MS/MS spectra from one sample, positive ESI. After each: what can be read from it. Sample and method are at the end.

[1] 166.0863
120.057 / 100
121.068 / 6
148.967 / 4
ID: Composition C9H12NO2+; not identified further. tR 899 s. Collision energy 35.
Possible structures for C9H11NO2 [M+H]+ (probability): 1-(4-methoxyphenyl)-N-methylmethanimine oxide, COc1ccc(C=[N+](C)[O-])cc1 (0.18); 1-methoxy-2-methyl-4-(nitrosomethyl)benzene, COc1ccc(CN=O)cc1C (0.05); something else (0.77)

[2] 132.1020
86.060 / 100 C4H8NO+ loss of C2H6O
ID: Composition C6H14NO2+; not identified further. tR 840 s. Collision energy 35.

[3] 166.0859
120.044 / 100 C7H6NO+ loss of C2H6O
121.050 / 7
149.020 / 4
ID: Composition C9H12NO2+; not identified further. tR 888 s. Collision energy 35.
Possible structures for C9H11NO2 [M+H]+ (probability): benzocaine, CCOC(=O)c1ccc(N)cc1 (0.14); CCOC(=O)Nc1ccccc1 (0.04); something else (0.82)

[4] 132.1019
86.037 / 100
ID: Composition C6H14NO2+; not identified further. tR 855 s. Collision energy 35.

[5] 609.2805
195.070 / 15
236.113 / 9 C9H18NO6+
365.185 / 14 C22H25N2O3+
368.157 / 11
397.211 / 100 C23H29N2O4+
436.128 / 14
448.229 / 96
577.307 / 24
ID: [M+H]+ of C33H40N2O9: Reserpine, COC(=O)C1C2CC3c4[nH]c5cc(OC)ccc5c4CCN3CC2CC(OC(=O)c2cc(OC)c(OC)c(OC)c2)C1OC, or an isomer much like it. tR 3210 s. Collision energy 35.
Possible structures for C33H40N2O9 [M+H]+ (probability): Reserpine, COC(=O)C1C2CC3c4[nH]c5cc(OC)ccc5c4CCN3CC2CC(OC(=O)c2cc(OC)c(OC)c(OC)c2)C1OC (0.44); Methoserpidine, COC(=O)C1C2CC3c4[nH]c5ccc(OC)cc5c4CCN3CC2CC(OC(=O)c2cc(OC)c(OC)c(OC)c2)C1OC (0.24); COC(=O)C1=C(OC)C(OC(=O)c2cc(OC)c(OC)c(OC)c2)CC2CN3CCC4c5ccc(OC)cc5NC4C3CC12 (0.09); something else (0.23)

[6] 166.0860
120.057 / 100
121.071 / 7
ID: Composition C9H12NO2+; not identified further. tR 891 s. Collision energy 35.
Possible structures for C9H11NO2 [M+H]+ (probability): 1-(4-methoxyphenyl)-N-methylmethanimine oxide, COc1ccc(C=[N+](C)[O-])cc1 (0.18); 1-methoxy-2-methyl-4-(nitrosomethyl)benzene, COc1ccc(CN=O)cc1C (0.06); something else (0.76)

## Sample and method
Species named by the depositors: Cucurbita maxima
Mass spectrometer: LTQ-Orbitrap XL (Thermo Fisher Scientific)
Sample metadata: isolate: KDRI2022_SE67_CM0001; tissue: fruit; organism: Cucurbita maxima
Data set: LC-MS analysis of boiled squash
